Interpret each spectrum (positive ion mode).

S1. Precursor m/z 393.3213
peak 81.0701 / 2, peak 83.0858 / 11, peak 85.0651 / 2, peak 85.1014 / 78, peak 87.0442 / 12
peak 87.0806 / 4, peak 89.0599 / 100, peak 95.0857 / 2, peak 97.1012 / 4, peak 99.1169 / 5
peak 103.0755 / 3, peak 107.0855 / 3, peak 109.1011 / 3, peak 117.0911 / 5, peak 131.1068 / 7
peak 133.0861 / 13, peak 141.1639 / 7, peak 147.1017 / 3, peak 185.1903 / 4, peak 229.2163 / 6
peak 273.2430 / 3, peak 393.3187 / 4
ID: Likely formula C21H44O6 ([M+H]+, ion C21H45O6+). Likely class: Organooxygen compounds. RT 627 s.
Annotated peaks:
83.0858 C6H11+
85.1014 C6H13+
87.0442 C4H7O2+
87.0806 C5H11O+
97.1012 C7H13+
99.1169 C7H15+
117.0911 C6H13O2+
131.1068 C7H15O2+
141.1639 C10H21+
185.1903 C12H25O+
229.2163 C14H29O2+
393.3187 precursor

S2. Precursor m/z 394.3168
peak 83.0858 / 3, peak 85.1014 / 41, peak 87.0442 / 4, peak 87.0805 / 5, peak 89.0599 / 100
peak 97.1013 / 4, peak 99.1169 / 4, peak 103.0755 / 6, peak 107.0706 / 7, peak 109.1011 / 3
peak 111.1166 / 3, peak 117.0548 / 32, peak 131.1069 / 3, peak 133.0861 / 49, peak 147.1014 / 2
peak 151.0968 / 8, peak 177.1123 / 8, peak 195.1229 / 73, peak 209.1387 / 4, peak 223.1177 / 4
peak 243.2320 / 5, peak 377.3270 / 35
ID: Likely formula C20H40O6 ([M+NH4]+, ion C20H44NO6+). Likely class: Carboxylic acids and derivatives. RT 653 s.
Annotated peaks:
85.1014 C6H13+
87.0805 C5H11O+
89.0599 C4H9O2+
97.1013 C7H13+
99.1169 C7H15+
103.0755 C5H11O2+
107.0706 C4H11O3+
117.0548 C5H9O3+
133.0861 C6H13O3+
151.0968 C6H15O4+
177.1123 C8H17O4+
195.1229 C8H19O5+
223.1177 C9H19O6+
243.2320 C15H31O2+

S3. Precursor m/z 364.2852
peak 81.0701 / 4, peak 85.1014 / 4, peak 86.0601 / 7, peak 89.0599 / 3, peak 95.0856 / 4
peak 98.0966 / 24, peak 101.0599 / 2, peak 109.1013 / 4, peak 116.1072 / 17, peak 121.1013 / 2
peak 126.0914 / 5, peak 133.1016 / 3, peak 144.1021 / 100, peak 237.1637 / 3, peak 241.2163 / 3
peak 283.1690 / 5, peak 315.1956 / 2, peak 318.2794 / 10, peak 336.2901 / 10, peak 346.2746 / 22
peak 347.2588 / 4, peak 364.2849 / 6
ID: Composition C22H38NO3+; not identified further. RT 638 s.
Annotated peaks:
81.0701 C6H9+
86.0601 C4H8NO+
95.0856 C7H11+
98.0966 C6H12N+
116.1072 C6H14NO+
126.0914 C7H12NO+
144.1021 C7H14NO2+
318.2794 C21H36NO+
336.2901 C21H38NO2+
346.2746 C22H36NO2+
347.2588 C22H35O3+
364.2849 precursor

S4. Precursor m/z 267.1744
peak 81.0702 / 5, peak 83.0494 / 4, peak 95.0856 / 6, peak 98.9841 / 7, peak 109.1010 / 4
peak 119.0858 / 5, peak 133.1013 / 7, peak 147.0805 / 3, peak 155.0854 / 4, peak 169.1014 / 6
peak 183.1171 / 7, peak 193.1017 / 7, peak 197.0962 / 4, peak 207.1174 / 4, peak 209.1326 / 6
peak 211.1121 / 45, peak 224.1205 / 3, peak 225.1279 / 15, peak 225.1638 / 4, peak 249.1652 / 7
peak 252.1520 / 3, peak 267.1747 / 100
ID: Composition C19H23O+; not identified further. RT 639 s.
Annotated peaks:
81.0702 C6H9+
83.0494 C5H7O+
95.0856 C7H11+
109.1010 C8H13+
119.0858 C9H11+
133.1013 C10H13+
147.0805 C10H11O+
155.0854 C12H11+
169.1014 C13H13+
183.1171 C14H15+
193.1017 C15H13+
197.0962 C14H13O+
207.1174 C16H15+
209.1326 C16H17+
211.1121 C15H15O+
225.1279 C16H17O+
225.1638 C17H21+
267.1747 precursor

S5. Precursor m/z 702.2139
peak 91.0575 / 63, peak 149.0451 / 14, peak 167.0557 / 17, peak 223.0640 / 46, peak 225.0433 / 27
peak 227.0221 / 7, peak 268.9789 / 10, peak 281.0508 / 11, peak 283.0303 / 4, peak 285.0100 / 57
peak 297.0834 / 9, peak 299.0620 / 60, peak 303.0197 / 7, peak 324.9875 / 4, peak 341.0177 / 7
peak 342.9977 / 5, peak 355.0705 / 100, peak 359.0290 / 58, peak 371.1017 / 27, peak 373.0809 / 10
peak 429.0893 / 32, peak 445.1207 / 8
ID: Unknown. RT 707 s.

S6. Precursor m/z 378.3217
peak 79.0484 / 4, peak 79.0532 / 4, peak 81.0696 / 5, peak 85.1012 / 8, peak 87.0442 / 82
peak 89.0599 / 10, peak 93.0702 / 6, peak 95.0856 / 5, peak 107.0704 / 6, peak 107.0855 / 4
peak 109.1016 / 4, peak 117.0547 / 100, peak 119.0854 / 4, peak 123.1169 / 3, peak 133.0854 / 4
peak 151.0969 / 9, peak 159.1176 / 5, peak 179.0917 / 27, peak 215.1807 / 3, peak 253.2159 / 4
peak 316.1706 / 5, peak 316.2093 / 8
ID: Likely formula C20H40O5 ([M+NH4]+, ion C20H44NO5+). RT 668 s.
Annotated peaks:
81.0696 C6H9+
85.1012 C6H13+
87.0442 C4H7O2+
93.0702 C7H9+
95.0856 C7H11+
107.0704 C4H11O3+
107.0855 C8H11+
117.0547 C5H9O3+
119.0854 C9H11+
151.0969 C6H15O4+
159.1176 C12H15+
179.0917 C7H15O5+
Chance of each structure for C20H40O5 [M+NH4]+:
2-[2-(2-dodecoxyethoxy)ethoxy]ethyl acetate, CCCCCCCCCCCCOCCOCCOCCOC(C)=O, p=7%
methyl 3-[2-(2-dodecoxyethoxy)ethoxy]propanoate, CCCCCCCCCCCCOCCOCCOCCC(=O)OC, p=4%
something else, p=89%

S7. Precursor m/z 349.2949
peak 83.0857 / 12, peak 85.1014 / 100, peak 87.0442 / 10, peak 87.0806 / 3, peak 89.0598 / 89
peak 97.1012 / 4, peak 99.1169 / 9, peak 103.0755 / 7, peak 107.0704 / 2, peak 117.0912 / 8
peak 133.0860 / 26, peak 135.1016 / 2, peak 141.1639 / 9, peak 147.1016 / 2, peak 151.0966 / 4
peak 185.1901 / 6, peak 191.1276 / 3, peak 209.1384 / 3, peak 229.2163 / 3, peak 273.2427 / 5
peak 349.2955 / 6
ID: Composition C19H41O5+; not identified further. Likely class: Organooxygen compounds. RT 627 s.
Annotated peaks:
83.0857 C6H11+
85.1014 C6H13+
87.0442 C4H7O2+
97.1012 C7H13+
99.1169 C7H15+
103.0755 C5H11O2+
117.0912 C6H13O2+
141.1639 C10H21+
185.1901 C12H25O+
273.2427 C16H33O3+
349.2955 precursor

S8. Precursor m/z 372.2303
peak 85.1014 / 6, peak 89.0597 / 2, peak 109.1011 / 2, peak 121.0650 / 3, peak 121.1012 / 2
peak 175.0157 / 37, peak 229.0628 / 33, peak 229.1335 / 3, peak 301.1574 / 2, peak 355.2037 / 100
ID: Composition C19H35NO4P+; not identified further. This ion alone may not settle the call. RT 641 s.
Annotated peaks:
85.1014 C6H13+
175.0157 C6H8O4P+
229.0628 C10H14O4P+
355.2037 C19H32O4P+

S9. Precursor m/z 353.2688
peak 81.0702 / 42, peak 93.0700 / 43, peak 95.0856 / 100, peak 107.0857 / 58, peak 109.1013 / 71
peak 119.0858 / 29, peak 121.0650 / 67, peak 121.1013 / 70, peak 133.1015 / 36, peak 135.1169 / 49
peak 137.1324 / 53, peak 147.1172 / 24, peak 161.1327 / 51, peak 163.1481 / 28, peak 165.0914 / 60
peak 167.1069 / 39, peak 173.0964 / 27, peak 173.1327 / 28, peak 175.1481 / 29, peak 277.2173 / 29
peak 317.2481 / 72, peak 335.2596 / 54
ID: Likely formula C21H36O4 ([M+H]+, ion C21H37O4+). RT 638 s.
Annotated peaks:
81.0702 C6H9+
93.0700 C7H9+
95.0856 C7H11+
107.0857 C8H11+
109.1013 C8H13+
119.0858 C9H11+
121.0650 C8H9O+
121.1013 C9H13+
133.1015 C10H13+
135.1169 C10H15+
137.1324 C10H17+
147.1172 C11H15+
161.1327 C12H17+
163.1481 C12H19+
165.0914 C10H13O2+
167.1069 C10H15O2+
173.0964 C12H13O+
173.1327 C13H17+
175.1481 C13H19+
277.2173 C18H29O2+
317.2481 C21H33O2+

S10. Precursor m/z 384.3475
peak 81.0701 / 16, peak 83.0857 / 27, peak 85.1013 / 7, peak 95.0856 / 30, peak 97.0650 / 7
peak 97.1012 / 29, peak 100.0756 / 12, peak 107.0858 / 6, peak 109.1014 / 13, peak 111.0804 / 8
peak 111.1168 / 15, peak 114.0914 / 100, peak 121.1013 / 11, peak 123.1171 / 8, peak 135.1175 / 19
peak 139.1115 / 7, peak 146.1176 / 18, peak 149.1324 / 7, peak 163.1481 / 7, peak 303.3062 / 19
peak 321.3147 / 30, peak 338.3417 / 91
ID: Likely formula C23H45NO3 ([M+H]+, ion C23H46NO3+). RT 681 s.
Annotated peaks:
81.0701 C6H9+
83.0857 C6H11+
85.1013 C6H13+
95.0856 C7H11+
97.0650 C6H9O+
97.1012 C7H13+
100.0756 C5H10NO+
107.0858 C8H11+
109.1014 C8H13+
111.0804 C7H11O+
111.1168 C8H15+
114.0914 C6H12NO+
121.1013 C9H13+
123.1171 C9H15+
135.1175 C10H15+
139.1115 C9H15O+
146.1176 C7H16NO2+
149.1324 C11H17+
163.1481 C12H19+
321.3147 C22H41O+
338.3417 C22H44NO+

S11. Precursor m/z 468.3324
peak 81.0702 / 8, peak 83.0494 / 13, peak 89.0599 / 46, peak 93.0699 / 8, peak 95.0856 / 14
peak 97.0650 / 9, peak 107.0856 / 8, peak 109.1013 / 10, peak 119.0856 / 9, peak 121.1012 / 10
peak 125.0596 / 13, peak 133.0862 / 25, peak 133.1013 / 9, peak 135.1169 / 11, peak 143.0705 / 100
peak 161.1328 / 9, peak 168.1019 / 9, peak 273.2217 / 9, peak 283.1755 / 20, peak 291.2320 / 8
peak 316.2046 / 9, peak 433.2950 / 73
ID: Likely formula C26H42O6 ([M+NH4]+, ion C26H46NO6+). RT 652 s.
Annotated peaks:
81.0702 C6H9+
83.0494 C5H7O+
93.0699 C7H9+
95.0856 C7H11+
97.0650 C6H9O+
107.0856 C8H11+
109.1013 C8H13+
119.0856 C9H11+
121.1012 C9H13+
125.0596 C7H9O2+
133.1013 C10H13+
135.1169 C10H15+
143.0705 C7H11O3+
161.1328 C12H17+
168.1019 C9H14NO2+
273.2217 C19H29O+
291.2320 C19H31O2+
433.2950 C26H41O5+

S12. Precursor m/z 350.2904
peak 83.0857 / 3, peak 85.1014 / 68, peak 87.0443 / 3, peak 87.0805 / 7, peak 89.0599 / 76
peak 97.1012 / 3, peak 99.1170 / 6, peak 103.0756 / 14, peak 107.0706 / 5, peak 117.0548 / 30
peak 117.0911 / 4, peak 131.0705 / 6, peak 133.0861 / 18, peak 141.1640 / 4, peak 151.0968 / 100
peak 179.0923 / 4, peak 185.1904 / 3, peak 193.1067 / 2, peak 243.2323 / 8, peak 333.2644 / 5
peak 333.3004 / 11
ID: Likely formula C18H36O5 ([M+NH4]+, ion C18H40NO5+). RT 654 s.
Annotated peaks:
85.1014 C6H13+
87.0805 C5H11O+
99.1170 C7H15+
103.0756 C5H11O2+
107.0706 C4H11O3+
117.0548 C5H9O3+
131.0705 C6H11O3+
151.0968 C6H15O4+
179.0923 C7H15O5+
243.2323 C15H31O2+
333.2644 C18H37O5+

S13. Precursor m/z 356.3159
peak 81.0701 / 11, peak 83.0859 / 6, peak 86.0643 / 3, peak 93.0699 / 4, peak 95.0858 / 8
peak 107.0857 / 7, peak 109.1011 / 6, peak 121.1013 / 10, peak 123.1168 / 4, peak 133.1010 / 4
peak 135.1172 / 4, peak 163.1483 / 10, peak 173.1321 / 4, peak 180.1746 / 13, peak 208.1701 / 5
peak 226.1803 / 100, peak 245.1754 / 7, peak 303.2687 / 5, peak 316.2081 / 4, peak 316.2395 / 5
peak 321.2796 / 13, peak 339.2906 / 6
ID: Likely formula C21H41NO3 ([M+H]+, ion C21H42NO3+). RT 657 s.
Annotated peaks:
81.0701 C6H9+
83.0859 C6H11+
93.0699 C7H9+
95.0858 C7H11+
107.0857 C8H11+
109.1011 C8H13+
121.1013 C9H13+
133.1010 C10H13+
163.1483 C12H19+
173.1321 C13H17+
180.1746 C12H22N+
226.1803 C13H24NO2+
303.2687 C21H35O+
321.2796 C21H37O2+
339.2906 C21H39O3+
Chance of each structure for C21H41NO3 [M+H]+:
CCCCCCCCNC(=O)CCCCCCCCCCCC(=O)O (in silico), p=12%
something else, p=88%

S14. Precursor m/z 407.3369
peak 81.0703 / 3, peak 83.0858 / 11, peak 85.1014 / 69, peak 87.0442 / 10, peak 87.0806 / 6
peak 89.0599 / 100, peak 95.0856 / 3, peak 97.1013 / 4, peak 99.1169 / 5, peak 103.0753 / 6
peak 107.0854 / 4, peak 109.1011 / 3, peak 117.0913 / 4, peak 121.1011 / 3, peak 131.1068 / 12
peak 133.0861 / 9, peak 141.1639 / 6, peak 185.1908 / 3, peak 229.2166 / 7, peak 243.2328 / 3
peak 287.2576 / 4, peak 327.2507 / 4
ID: Likely formula C22H46O6 ([M+H]+, ion C22H47O6+). Likely class: Organooxygen compounds. RT 642 s.
Annotated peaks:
83.0858 C6H11+
85.1014 C6H13+
87.0442 C4H7O2+
87.0806 C5H11O+
99.1169 C7H15+
103.0753 C5H11O2+
107.0854 C8H11+
131.1068 C7H15O2+
141.1639 C10H21+
229.2166 C14H29O2+
287.2576 C17H35O3+

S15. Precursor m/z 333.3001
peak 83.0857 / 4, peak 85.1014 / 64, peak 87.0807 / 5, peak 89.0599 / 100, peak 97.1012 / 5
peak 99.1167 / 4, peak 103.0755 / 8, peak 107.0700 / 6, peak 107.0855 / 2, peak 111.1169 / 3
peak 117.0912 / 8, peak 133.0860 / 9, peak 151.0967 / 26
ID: Composition C19H41O4+; not identified further. Possibly formed in the source. RT 660 s.
Annotated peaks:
83.0857 C6H11+
85.1014 C6H13+
87.0807 C5H11O+
97.1012 C7H13+
103.0755 C5H11O2+
107.0700 C4H11O3+
117.0912 C6H13O2+
151.0967 C6H15O4+

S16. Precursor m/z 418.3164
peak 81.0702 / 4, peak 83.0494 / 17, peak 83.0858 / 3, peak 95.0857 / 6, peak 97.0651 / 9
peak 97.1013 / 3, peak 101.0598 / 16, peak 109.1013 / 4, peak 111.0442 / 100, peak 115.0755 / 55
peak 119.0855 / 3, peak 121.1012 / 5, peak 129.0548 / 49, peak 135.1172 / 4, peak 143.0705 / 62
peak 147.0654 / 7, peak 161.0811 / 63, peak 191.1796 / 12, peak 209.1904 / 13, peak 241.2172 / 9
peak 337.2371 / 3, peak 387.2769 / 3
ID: Likely formula C22H40O6 ([M+NH4]+, ion C22H44NO6+). Likely class: Fatty Acyls. RT 659 s.
Annotated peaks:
83.0494 C5H7O+
95.0857 C7H11+
97.0651 C6H9O+
101.0598 C5H9O2+
109.1013 C8H13+
111.0442 C6H7O2+
115.0755 C6H11O2+
121.1012 C9H13+
129.0548 C6H9O3+
143.0705 C7H11O3+
147.0654 C6H11O4+
161.0811 C7H13O4+
191.1796 C14H23+
209.1904 C14H25O+
241.2172 C15H29O2+

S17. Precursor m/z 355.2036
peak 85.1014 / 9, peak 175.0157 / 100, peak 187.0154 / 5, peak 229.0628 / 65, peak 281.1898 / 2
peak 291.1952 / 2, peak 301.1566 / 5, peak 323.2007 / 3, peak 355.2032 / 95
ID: Likely formula C19H31O4P ([M+H]+, ion C19H32O4P+). Likely class: Organic phosphoric acids and derivatives. RT 640 s.
Annotated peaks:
85.1014 C6H13+
175.0157 C6H8O4P+
187.0154 C7H8O4P+
229.0628 C10H14O4P+
301.1566 C15H26O4P+
355.2032 precursor

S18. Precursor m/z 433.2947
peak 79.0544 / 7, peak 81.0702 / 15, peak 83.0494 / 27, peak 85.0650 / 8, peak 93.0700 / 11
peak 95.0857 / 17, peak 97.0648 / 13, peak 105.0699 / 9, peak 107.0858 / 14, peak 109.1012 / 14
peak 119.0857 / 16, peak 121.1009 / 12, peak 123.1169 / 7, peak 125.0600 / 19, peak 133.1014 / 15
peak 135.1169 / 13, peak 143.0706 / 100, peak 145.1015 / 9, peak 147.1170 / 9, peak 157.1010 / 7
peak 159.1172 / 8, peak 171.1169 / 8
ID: Composition C26H41O5+; not identified further. RT 643 s.
Annotated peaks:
79.0544 C6H7+
81.0702 C6H9+
83.0494 C5H7O+
85.0650 C5H9O+
93.0700 C7H9+
95.0857 C7H11+
97.0648 C6H9O+
105.0699 C8H9+
107.0858 C8H11+
109.1012 C8H13+
119.0857 C9H11+
121.1009 C9H13+
123.1169 C9H15+
125.0600 C7H9O2+
133.1014 C10H13+
135.1169 C10H15+
143.0706 C7H11O3+
145.1015 C11H13+
147.1170 C11H15+
157.1010 C12H13+
159.1172 C12H15+
171.1169 C13H15+

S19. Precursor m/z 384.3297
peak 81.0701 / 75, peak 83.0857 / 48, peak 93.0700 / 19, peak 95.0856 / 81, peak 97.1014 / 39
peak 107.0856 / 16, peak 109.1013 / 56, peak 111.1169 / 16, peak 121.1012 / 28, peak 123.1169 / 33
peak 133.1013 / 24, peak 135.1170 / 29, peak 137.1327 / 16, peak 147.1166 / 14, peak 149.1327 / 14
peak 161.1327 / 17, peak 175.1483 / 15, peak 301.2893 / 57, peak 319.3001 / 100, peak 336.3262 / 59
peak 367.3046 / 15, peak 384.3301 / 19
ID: Likely formula C23H45NOS ([M+H]+, ion C23H46NOS+). RT 705 s.
Annotated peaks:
81.0701 C6H9+
83.0857 C6H11+
93.0700 C7H9+
95.0856 C7H11+
97.1014 C7H13+
107.0856 C8H11+
109.1013 C8H13+
111.1169 C8H15+
121.1012 C9H13+
123.1169 C9H15+
133.1013 C10H13+
135.1170 C10H15+
137.1327 C10H17+
147.1166 C11H15+
149.1327 C11H17+
161.1327 C12H17+
175.1483 C13H19+
301.2893 C22H37+
319.3001 C22H39O+
336.3262 C22H42NO+
367.3046 C23H43OS+
384.3301 precursor

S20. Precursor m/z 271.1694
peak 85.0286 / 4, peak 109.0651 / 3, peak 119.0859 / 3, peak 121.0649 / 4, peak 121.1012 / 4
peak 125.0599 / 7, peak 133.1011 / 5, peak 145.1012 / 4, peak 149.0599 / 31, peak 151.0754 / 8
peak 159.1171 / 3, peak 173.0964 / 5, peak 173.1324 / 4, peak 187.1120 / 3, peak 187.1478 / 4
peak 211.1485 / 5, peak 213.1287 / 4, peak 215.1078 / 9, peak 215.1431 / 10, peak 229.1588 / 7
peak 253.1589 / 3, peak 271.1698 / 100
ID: Composition C18H23O2+; not identified further. RT 639 s.
Annotated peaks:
85.0286 C4H5O2+
109.0651 C7H9O+
119.0859 C9H11+
121.0649 C8H9O+
121.1012 C9H13+
125.0599 C7H9O2+
133.1011 C10H13+
145.1012 C11H13+
149.0599 C9H9O2+
151.0754 C9H11O2+
159.1171 C12H15+
173.0964 C12H13O+
173.1324 C13H17+
187.1120 C13H15O+
187.1478 C14H19+
211.1485 C16H19+
215.1078 C14H15O2+
215.1431 C15H19O+
229.1588 C16H21O+
253.1589 C18H21O+
271.1698 precursor

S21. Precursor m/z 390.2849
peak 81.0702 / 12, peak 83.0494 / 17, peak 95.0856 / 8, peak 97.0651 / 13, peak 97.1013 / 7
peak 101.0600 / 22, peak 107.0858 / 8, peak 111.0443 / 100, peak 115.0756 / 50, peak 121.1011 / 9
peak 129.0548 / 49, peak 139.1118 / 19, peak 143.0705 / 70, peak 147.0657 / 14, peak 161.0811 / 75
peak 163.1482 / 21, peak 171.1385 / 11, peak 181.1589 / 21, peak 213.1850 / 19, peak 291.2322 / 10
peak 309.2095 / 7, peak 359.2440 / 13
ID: Likely formula C20H36O6 ([M+NH4]+, ion C20H40NO6+). Likely class: Fatty Acyls. RT 643 s.
Annotated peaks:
81.0702 C6H9+
83.0494 C5H7O+
95.0856 C7H11+
97.0651 C6H9O+
97.1013 C7H13+
101.0600 C5H9O2+
107.0858 C8H11+
111.0443 C6H7O2+
115.0756 C6H11O2+
121.1011 C9H13+
129.0548 C6H9O3+
139.1118 C9H15O+
143.0705 C7H11O3+
147.0657 C6H11O4+
161.0811 C7H13O4+
163.1482 C12H19+
171.1385 C10H19O2+
181.1589 C12H21O+
213.1850 C13H25O2+
291.2322 C19H31O2+
359.2440 C19H35O6+

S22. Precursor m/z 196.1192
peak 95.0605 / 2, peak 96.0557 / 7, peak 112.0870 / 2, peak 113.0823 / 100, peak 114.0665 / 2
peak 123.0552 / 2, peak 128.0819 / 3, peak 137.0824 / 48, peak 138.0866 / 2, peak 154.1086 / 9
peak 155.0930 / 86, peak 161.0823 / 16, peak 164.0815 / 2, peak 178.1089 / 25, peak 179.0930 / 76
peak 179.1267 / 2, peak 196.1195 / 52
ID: Composition C8H14N5O+; not identified further. RT 723 s.
Annotated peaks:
96.0557 C4H6N3+
113.0823 C4H9N4+
137.0824 C6H9N4+
154.1086 C6H12N5+
155.0930 C6H11N4O+
161.0823 C8H9N4+
178.1089 C8H12N5+
179.0930 C8H11N4O+
196.1195 precursor

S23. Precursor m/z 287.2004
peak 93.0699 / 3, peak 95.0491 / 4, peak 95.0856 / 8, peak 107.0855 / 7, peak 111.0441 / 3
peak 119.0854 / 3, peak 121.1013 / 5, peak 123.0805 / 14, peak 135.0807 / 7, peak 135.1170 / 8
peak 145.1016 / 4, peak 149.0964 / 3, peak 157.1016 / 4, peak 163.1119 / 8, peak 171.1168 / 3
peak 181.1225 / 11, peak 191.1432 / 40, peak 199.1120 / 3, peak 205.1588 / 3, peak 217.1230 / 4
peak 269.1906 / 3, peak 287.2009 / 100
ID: Composition C19H27O2+; not identified further. RT 649 s.
Annotated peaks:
93.0699 C7H9+
95.0491 C6H7O+
95.0856 C7H11+
107.0855 C8H11+
111.0441 C6H7O2+
119.0854 C9H11+
121.1013 C9H13+
123.0805 C8H11O+
135.0807 C9H11O+
135.1170 C10H15+
145.1016 C11H13+
149.0964 C10H13O+
157.1016 C12H13+
163.1119 C11H15O+
171.1168 C13H15+
181.1225 C11H17O2+
191.1432 C13H19O+
199.1120 C14H15O+
205.1588 C14H21O+
217.1230 C14H17O2+
269.1906 C19H25O+
287.2009 precursor

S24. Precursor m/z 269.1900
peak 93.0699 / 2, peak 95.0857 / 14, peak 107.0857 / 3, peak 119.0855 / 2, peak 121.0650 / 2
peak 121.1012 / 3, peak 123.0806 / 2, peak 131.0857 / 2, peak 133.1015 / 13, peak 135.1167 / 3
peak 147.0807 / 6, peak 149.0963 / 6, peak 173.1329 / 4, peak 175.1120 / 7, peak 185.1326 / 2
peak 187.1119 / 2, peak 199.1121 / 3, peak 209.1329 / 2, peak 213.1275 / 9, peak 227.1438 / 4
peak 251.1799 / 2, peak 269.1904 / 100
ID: Composition C19H25O+; not identified further. RT 645 s.
Annotated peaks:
93.0699 C7H9+
95.0857 C7H11+
107.0857 C8H11+
119.0855 C9H11+
121.0650 C8H9O+
121.1012 C9H13+
123.0806 C8H11O+
131.0857 C10H11+
133.1015 C10H13+
135.1167 C10H15+
147.0807 C10H11O+
149.0963 C10H13O+
173.1329 C13H17+
175.1120 C12H15O+
185.1326 C14H17+
187.1119 C13H15O+
199.1121 C14H15O+
209.1329 C16H17+
213.1275 C15H17O+
227.1438 C16H19O+
251.1799 C19H23+
269.1904 precursor

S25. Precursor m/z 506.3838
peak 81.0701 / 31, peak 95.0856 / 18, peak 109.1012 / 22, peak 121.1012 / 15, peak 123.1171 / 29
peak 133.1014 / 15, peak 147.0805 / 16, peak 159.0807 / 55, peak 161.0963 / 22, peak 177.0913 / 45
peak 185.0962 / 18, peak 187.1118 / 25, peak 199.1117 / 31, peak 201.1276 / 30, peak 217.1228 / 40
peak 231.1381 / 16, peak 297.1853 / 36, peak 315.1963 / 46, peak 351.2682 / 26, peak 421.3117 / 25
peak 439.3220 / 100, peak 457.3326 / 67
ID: Likely formula C30H48O5 ([M+NH4]+, ion C30H52NO5+). RT 631 s.
Annotated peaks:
81.0701 C6H9+
95.0856 C7H11+
109.1012 C8H13+
121.1012 C9H13+
123.1171 C9H15+
133.1014 C10H13+
147.0805 C10H11O+
159.0807 C11H11O+
161.0963 C11H13O+
177.0913 C11H13O2+
185.0962 C13H13O+
187.1118 C13H15O+
199.1117 C14H15O+
201.1276 C14H17O+
217.1228 C14H17O2+
231.1381 C15H19O2+
421.3117 C29H41O2+
439.3220 C29H43O3+
457.3326 C29H45O4+

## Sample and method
Source given for the study: Ocean Environmental Samples
MS platform: Q Exactive
Method: Q Exactive
Dataset: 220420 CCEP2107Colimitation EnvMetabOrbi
Tags: Ocean
